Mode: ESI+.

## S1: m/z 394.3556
1) 85.101;19 <C6H13+>
2) 89.060;100
3) 90.063;5
4) 107.070;8 <C4H11O3+>
5) 133.086;54
6) 134.089;3
7) 151.097;9 <C6H15O4+>
8) 177.112;12
9) 195.123;98 <C8H19O5+>
10) 196.126;9
11) 349.295;5 <C19H41O5+ loss of C2H7N>
12) 377.326;19 <C21H45O5+ loss of NH3>
13) 378.330;5
Assignment: C21H48NO5+; most likely C21H44O5 as [M+NH4]+. No structure assigned. Estimated probability 0.97. Elutes at 2.6 min.
Candidates for C21H44O5 [M+NH4]+, with the chance of each: 2-[2-[2-(2-tridecoxyethoxy)ethoxy]ethoxy]ethanol, CCCCCCCCCCCCCOCCOCCOCCOCCO: 0.30 | 2-[2-[2-[2-(11-methyldodecoxy)ethoxy]ethoxy]ethoxy]ethanol, CC(C)CCCCCCCCCCOCCOCCOCCOCCO: 0.05 | not listed: 0.65

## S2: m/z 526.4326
1) 85.101;15 <C6H13+>
2) 87.044;4 <C4H7O2+>
3) 89.060;100
4) 90.063;3
5) 99.117;3
6) 117.091;3
7) 133.086;77
8) 134.090;3
9) 177.112;21
10) 221.138;3
11) 239.150;4
12) 283.173;3
13) 327.201;26 <C14H31O8+>
14) 328.205;4
15) 509.405;11 <C27H57O8+ loss of NH3>
16) 510.407;4
Assignment: C27H60NO8+; most likely C27H56O8 as [M+NH4]+. No structure assigned. Likely class: Organooxygen compounds. Estimated probability 0.97. Elutes at 2.6 min.
Candidates for C27H56O8 [M+NH4]+, with the chance of each: CCCCCCCCCCCCCOCCOCCOCCOCCOCCOCCOCCO: 0.19 | CCCCCCCCCCCC(C)OCCOCCOCCOCCOCCOCCOCCO (in silico): 0.10 | not listed: 0.71

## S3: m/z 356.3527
1) 81.070;17 <C6H9+>
2) 83.086;30 <C6H11+>
3) 95.086;20 <C7H11+>
4) 97.065;9 <C6H9O+>
5) 97.101;27 <C7H13+>
6) 109.102;12 <C8H13+>
7) 111.117;16 <C8H15+>
8) 114.091;10 <C6H12NO+>
9) 121.101;15 <C9H13+>
10) 123.117;9 <C9H15+>
11) 128.107;8 <C7H14NO+>
12) 135.117;13 <C10H15+>
13) 149.133;12 <C11H17+>
14) 303.304;17 <C22H39+ loss of 2 H2O + NH3>
15) 321.315;28 <C22H41O+ loss of H2O + NH3>
16) 322.319;8
17) 338.342;100 <C22H44NO+ loss of H2O>
18) 339.345;28
Assignment: Composition C22H46NO2+; not identified further. Estimated probability 1.00. Elutes at 2.6 min.

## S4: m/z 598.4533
1) 85.101;28 <C6H13+>
2) 87.044;6 <C4H7O2+>
3) 89.060;100 <C4H9O2+>
4) 117.091;6 <C6H13O2+>
5) 133.086;68 <C6H13O3+>
6) 134.089;4
7) 177.112;20 <C8H17O4+>
8) 183.211;3
9) 205.107;8 <C9H17O5+>
10) 240.754;3
11) 371.227;19 <C16H35O9+>
12) 399.216;4
13) 598.449;19 <C30H64NO10+ (precursor)>
Assignment: C30H64NO10+; most likely C30H60O10 as [M+NH4]+. No structure assigned. Estimated probability 0.97. Elutes at 2.6 min.
Candidates for C30H60O10 [M+NH4]+, with the chance of each: CCCCCCCCCCCCCC(=O)OCCOCCOCCOCCOCCOCCOCCOCCO: 0.22 | not listed: 0.78

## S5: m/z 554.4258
1) 85.101;27 <C6H13+>
2) 87.044;5 <C4H7O2+>
3) 89.060;100 <C4H9O2+>
4) 90.063;4
5) 117.055;4
6) 117.091;3
7) 133.086;70 <C6H13O3+>
8) 134.090;3
9) 177.113;21 <C8H17O4+>
10) 205.107;5 <C9H17O5+>
11) 327.201;34 <C14H31O8+>
12) 328.204;3
13) 355.196;5 <C15H31O9+>
14) 429.315;4
15) 447.350;4
16) 473.346;3
17) 509.404;12 <C27H57O8+ loss of CH3NO>
18) 554.428;16 <C28H60NO9+ (precursor)>
Assignment: C28H60NO9+; most likely C28H56O9 as [M+NH4]+. No structure assigned. Estimated probability 0.94. Elutes at 2.7 min.
Candidates for C28H56O9 [M+NH4]+, with the chance of each: CCCCCCCCCCCCCOCCOCCOCCOCCOCCOCCOCCOC=O (in silico): 0.14 | not listed: 0.86

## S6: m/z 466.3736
1) 85.101;26 <C6H13+>
2) 89.060;100
3) 90.063;6
4) 90.977;3
5) 133.086;76
6) 134.089;6
7) 151.096;7 <C6H15O4+>
8) 177.112;14
9) 195.123;7 <C8H19O5+>
10) 239.149;89 <C10H23O6+>
11) 240.152;7
12) 267.143;8 <C11H23O7+>
13) 421.352;17 <C23H49O6+ loss of CH3NO>
14) 422.357;3
15) 447.345;4
16) 466.374;7 <C24H52NO7+ (precursor)>
Assignment: C24H52NO7+; most likely C24H48O7 as [M+NH4]+. No structure assigned. Likely class: Carboxylic acids and derivatives. Estimated probability 0.96. Elutes at 2.7 min.

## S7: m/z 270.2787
1) 81.070;1 <C6H9+>
2) 88.076;1 <C4H10NO+>
3) 102.092;4 <C5H12NO+>
4) 116.107;1 <C6H14NO+>
5) 130.123;1 <C7H16NO+>
6) 135.003;1
7) 157.089;1
8) 158.154;4 <C9H20NO+>
9) 184.889;2
10) 211.083;1
11) 228.233;1 <C14H30NO+ loss of C3H6>
12) 230.090;1
13) 270.279;100 <C17H36NO+ (precursor)>
Assignment: C17H36NO+; most likely C17H35NO as [M+H]+. No structure assigned. Estimated probability 0.96. Elutes at 2.7 min.
Candidates for C17H35NO [M+H]+, with the chance of each: N-octylnonanamide, CCCCCCCCNC(=O)CCCCCCCC: 0.36 | 7-methyl-N-octyloctanamide, CCCCCCCCNC(=O)CCCCCC(C)C: 0.16 | N-dodecylpentanamide, CCCCCCCCCCCCNC(=O)CCCC: 0.12 | not listed: 0.36

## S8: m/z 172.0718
1) 89.071;8 <C3H9N2O+ loss of C3HNO2>
2) 100.112;27
3) 128.143;5
4) 130.061;100 <C4H8N3O2+ loss of C2H2O>
5) 131.065;4
6) 172.072;4 <C6H10N3O3+ (precursor)>
Assignment: C6H10N3O3+; most likely C6H9N3O3 as [M+H]+. No structure assigned. Estimated probability 0.92. Elutes at 2.7 min.

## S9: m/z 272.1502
1) 124.087;9 <C6H10N3+>
2) 135.003;2
3) 148.087;5 <C8H10N3+>
4) 149.071;5 <C8H9N2O+>
5) 184.889;3
6) 189.114;2 <C10H13N4+ loss of C4H5NO>
7) 213.113;2
8) 230.140;47 <C12H16N5+ loss of C2H2O>
9) 231.124;22 <C12H15N4O+ loss of C2H3N>
10) 231.144;6
11) 232.127;3
12) 272.150;100 <C14H18N5O+ (precursor)>
Assignment: Composition C14H18N5O+; not identified further. This ion alone may not settle the call. Estimated probability 0.97. Elutes at 2.8 min.

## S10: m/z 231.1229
1) 87.977;3
2) 90.977;5
3) 104.008;3
4) 107.060;6 <C6H7N2+>
5) 109.076;2 <C6H9N2+>
6) 124.087;4 <C6H10N3+>
7) 148.087;16 <C8H10N3+ loss of C4H5NO>
8) 149.071;44 <C8H9N2O+ loss of C4H6N2>
9) 150.066;3 <C7H8N3O+ loss of C5H7N>
10) 150.077;3
11) 162.998;7
12) 172.087;4 <C10H10N3+ loss of C2H5NO>
13) 184.889;8
14) 189.113;32 <C10H13N4+ loss of C2H2O>
15) 190.097;36 <C10H12N3O+ loss of C2H3N>
16) 191.100;2
17) 213.114;4 <C12H13N4+ loss of H2O>
18) 231.123;100 <C12H15N4O+ (precursor)>
Assignment: Composition C12H15N4O+; not identified further. Estimated probability 0.99. Elutes at 2.8 min.

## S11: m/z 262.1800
1) 80.948;1
2) 124.087;3
3) 138.103;1
4) 140.082;1
5) 149.059;1 <C9H9O2+>
6) 165.091;1 <C10H13O2+ loss of C6H11N>
7) 179.107;1 <C11H15O2+ loss of C5H9N>
8) 189.091;6 <C12H13O2+ loss of C4H11N>
9) 190.094;1
10) 202.133;1
11) 204.113;1
12) 205.123;1 <C13H17O2+ loss of C3H7N>
13) 206.118;1 <C12H16NO2+ loss of C4H8>
14) 217.157;1 <C15H21O+ loss of CH3NO>
15) 219.126;1
16) 220.170;1 <C14H22NO+ loss of C2H2O>
17) 245.153;3 <C16H21O2+ loss of NH3>
18) 262.180;100 <C16H24NO2+ (precursor)>
Assignment: Composition C16H24NO2+; not identified further. Estimated probability 0.99. Elutes at 2.8 min.

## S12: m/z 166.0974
1) 83.061;8 <C4H7N2+ loss of C4H5NO>
2) 107.060;7 <C6H7N2+ loss of C2H5NO>
3) 124.087;100 <C6H10N3+ loss of C2H2O>
4) 125.071;9 <C6H9N2O+ loss of C2H3N>
5) 125.082;10
6) 125.090;6
7) 148.087;12 <C8H10N3+ loss of H2O>
8) 166.097;38 <C8H12N3O+ (precursor)>
Assignment: Composition C8H12N3O+; not identified further. Estimated probability 0.99. Elutes at 2.8 min.

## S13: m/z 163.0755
1) 100.024;7
2) 105.034;100 <C7H5O+ loss of C3H6O>
3) 106.037;8
4) 113.964;13
5) 131.974;4
6) 163.076;30 <C10H11O2+ (precursor)>
Assignment: Composition C10H11O2+; not identified further. May be an in-source fragment. Estimated probability 0.94. Elutes at 3.0 min.

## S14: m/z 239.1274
1) 84.960;8
2) 89.060;22 <C4H9O2+>
3) 95.049;6 <C6H7O+>
4) 105.034;100 <C7H5O+>
5) 106.037;9
6) 133.086;11 <C6H13O3+>
7) 149.060;3
8) 163.075;78 <C10H11O2+ loss of C3H8O2>
9) 164.079;11
10) 174.993;4
11) 195.122;6
12) 197.011;6
13) 239.126;7 <C13H19O4+ (precursor)>
Assignment: C13H19O4+; most likely C13H18O4 as [M+H]+. No structure assigned. Estimated probability 0.92. Elutes at 3.3 min.
Candidates for C13H18O4 [M+H]+, with the chance of each: 2-[2-(2-methoxyethoxy)ethoxy]-1-phenylethanone, COCCOCCOCC(=O)c1ccccc1: 0.14 | 1-(2-hydroxypropoxy)propan-2-yl benzoate, CC(O)COCC(C)OC(=O)c1ccccc1: 0.09 | not listed: 0.77

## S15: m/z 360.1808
1) 105.034;40 <C7H5O+>
2) 149.060;8 <C9H9O2+>
3) 163.075;100 <C10H11O2+>
4) 164.079;13
5) 206.929;10
6) 224.940;4
7) 250.939;4
Assignment: Composition C20H26NO5+; not identified further. This ion alone may not settle the call. Estimated probability 0.96. Elutes at 3.5 min.

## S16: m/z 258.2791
1) 83.086;7 <C6H11+>
2) 85.101;3
3) 97.101;13 <C7H13+>
4) 104.009;4
5) 109.064;3
6) 212.106;5
7) 217.068;3
8) 240.269;100 <C16H34N+ loss of H2O>
9) 241.272;21
10) 258.280;41 <C16H36NO+ (precursor)>
Assignment: C16H36NO+; most likely C16H35NO as [M+H]+. No structure assigned. Estimated probability 0.95. Elutes at 4.7 min.
Candidates for C16H35NO [M+H]+, with the chance of each: 1-aminohexadecan-2-ol, CCCCCCCCCCCCCCC(O)CN: 0.22 | CCCCCCCCCCCCC(O)CCCN (in silico): 0.03 | not listed: 0.75

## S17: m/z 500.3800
1) 85.096;4
2) 115.075;6 <C6H11O2+>
3) 117.091;100 <C6H13O2+>
4) 118.094;5
5) 119.965;4
6) 130.033;5
7) 175.133;53 <C9H19O3+>
8) 233.175;18 <C12H25O4+>
9) 237.295;5
10) 483.352;6 <C24H51O9+ loss of NH3>
Assignment: PPG (8), CC(O)COC(C)COC(C)COC(C)COC(C)COC(C)COC(C)COC(C)CO or a close isomer (C24H50O9, [M+NH4]+). Likely class: Organooxygen compounds. Estimated probability 0.93. Elutes at 4.7 min.
Candidates for C24H50O9 [M+NH4]+, with the chance of each: PPG (8), CC(O)COC(C)COC(C)COC(C)COC(C)COC(C)COC(C)COC(C)CO: 0.38 | OCCCOCCCOCCCOCCCOCCCOCCCOCCCOCCCO: 0.05 | CC(O)COC(C)COC(C)COC(C)COCC(C)OCC(C)OCC(C)OCC(C)O: 0.04 | not listed: 0.53

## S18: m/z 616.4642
1) 115.075;14 <C6H11O2+>
2) 117.091;100 <C6H13O2+>
3) 118.095;5
4) 175.133;39 <C9H19O3+>
5) 192.008;3
6) 233.174;14 <C12H25O4+>
7) 447.347;5
Assignment: PPG (10), CC(O)COC(C)COC(C)COC(C)COC(C)COC(C)COC(C)COC(C)COC(C)COC(C)CO or a close isomer (C30H62O11, [M+NH4]+). Estimated probability 0.93. Elutes at 4.9 min.
Candidates for C30H62O11 [M+NH4]+, with the chance of each: PPG (10), CC(O)COC(C)COC(C)COC(C)COC(C)COC(C)COC(C)COC(C)COC(C)COC(C)CO: 0.24 | CC(O)COC(C)COC(C)COC(C)COC(C)COCC(C)OCC(C)OCC(C)OCC(C)OCC(C)O: 0.10 | not listed: 0.66

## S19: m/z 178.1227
1) 88.022;2
2) 91.054;13 <C7H7+ loss of C4H9NO>
3) 105.034;5 <C7H5O+ loss of C4H11N>
4) 119.049;44 <C8H7O+ loss of C3H9N>
5) 120.053;3
6) 147.044;2
7) 149.023;2
8) 178.123;100 <C11H16NO+ (precursor)>
Assignment: Composition C11H16NO+; not identified further. Estimated probability 1.00. Elutes at 4.9 min.

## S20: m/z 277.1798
1) 80.948;7
2) 90.977;3
3) 147.044;75 <C9H7O2+>
4) 148.047;4
5) 165.055;100 <C9H9O3+>
6) 166.058;9
7) 203.107;18 <C13H15O2+ loss of C4H10O>
8) 221.117;52 <C13H17O3+ loss of C4H8>
9) 222.121;4
10) 235.170;13 <C15H23O2+ loss of C2H2O>
11) 259.170;4 <C17H23O2+ loss of H2O>
12) 277.181;18 <C17H25O3+ (precursor)>
Assignment: Composition C17H25O3+; not identified further. Estimated probability 1.00. Elutes at 5.1 min.

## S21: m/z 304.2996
1) 89.023;2
2) 90.977;6
3) 91.054;44 <C7H7+>
4) 92.058;3
5) 212.237;25 <C14H30N+ loss of C7H8>
6) 213.241;4
7) 304.299;100 <C21H38N+ (precursor)>
Assignment: Benzododecinium, CCCCCCCCCCCC[N+](C)(C)Cc1ccccc1 or a close isomer (C21H38N, [M]+). Estimated probability 0.91. Elutes at 5.1 min.
Candidates for C21H38N [M]+, with the chance of each: Benzododecinium, CCCCCCCCCCCC[N+](C)(C)Cc1ccccc1: 0.46 | not listed: 0.54

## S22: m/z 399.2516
1) 80.948;14
2) 83.086;36 <C6H11+>
3) 85.101;9
4) 89.060;10
5) 98.985;8 <H4O4P+>
6) 101.096;32 <C6H13O+>
7) 111.044;10
8) 128.953;26
9) 129.055;27
10) 143.010;28 <C2H8O5P+>
11) 147.065;7
12) 154.095;6
13) 162.998;8
14) 184.889;13
15) 199.073;100 <C6H16O5P+>
16) 236.226;6
17) 299.163;47 <C12H28O6P+>
18) 323.729;7
Assignment: C18H39O7P, [M+H]+: Tri(butoxyethyl)phosphate or an isomer (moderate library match). CCCCOCCOP(=O)(OCCOCCCC)OCCOCCCC. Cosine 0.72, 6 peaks. Elutes at 5.4 min.

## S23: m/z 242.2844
1) 81.070;1
2) 85.101;13 <C6H13+>
3) 86.105;1
4) 90.977;2
5) 95.085;1
6) 106.950;1
7) 107.967;2
8) 178.959;1
9) 184.889;5
10) 242.284;100 <C16H36N+ (precursor)>
Assignment: Composition C16H36N+; not identified further. Estimated probability 0.99. Elutes at 5.4 min.

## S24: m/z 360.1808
1) 80.948;6
2) 105.034;43 <C7H5O+>
3) 147.014;4
4) 163.075;100 <C10H11O2+>
5) 164.079;11
6) 184.889;8
Assignment: Composition C20H26NO5+; not identified further. This ion alone may not settle the call. Estimated probability 0.94. Elutes at 5.5 min.

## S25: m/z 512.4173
1) 80.948;4
2) 85.101;19 <C6H13+>
3) 87.044;4
4) 89.060;100 <C4H9O2+>
5) 90.977;10
6) 97.101;4 <C7H13+>
7) 117.091;5 <C6H13O2+>
8) 133.086;63 <C6H13O3+>
9) 134.089;3
10) 162.998;11
11) 177.112;17 <C8H17O4+>
12) 256.263;4 <C16H34NO+>
13) 257.247;4
14) 283.264;11
15) 327.201;17 <C14H31O8+>
16) 495.388;10 <C26H55O8+ loss of NH3>
Assignment: C26H58NO8+; most likely C26H54O8 as [M+NH4]+. No structure assigned. Likely class: Organooxygen compounds. Estimated probability 0.97. Elutes at 5.5 min.
Candidates for C26H54O8 [M+NH4]+, with the chance of each: Dodecylheptaglycol, CCCCCCCCCCCCOCCOCCOCCOCCOCCOCCOCCO: 0.30 | not listed: 0.70

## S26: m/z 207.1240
1) 80.948;6
2) 81.043;3
3) 83.061;18 <C4H7N2+>
4) 84.045;5 <C4H6NO+>
5) 84.960;6
6) 115.964;8
7) 124.087;24 <C6H10N3+ loss of C4H5NO>
8) 125.071;4 <C6H9N2O+ loss of C4H6N2>
9) 148.087;27 <C8H10N3+ loss of C2H5NO>
10) 149.071;9 <C8H9N2O+ loss of C2H6N2>
11) 150.067;4
12) 165.114;100 <C8H13N4+ loss of C2H2O>
13) 166.098;32 <C8H12N3O+ loss of C2H3N>
14) 166.117;9
15) 190.097;7 <C10H12N3O+ loss of NH3>
16) 207.124;32 <C10H15N4O+ (precursor)>
Assignment: Composition C10H15N4O+; not identified further. Estimated probability 1.00. Elutes at 5.5 min.

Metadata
Instrument: Q Exactive
Method: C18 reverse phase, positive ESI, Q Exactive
Run type: blank
Accession: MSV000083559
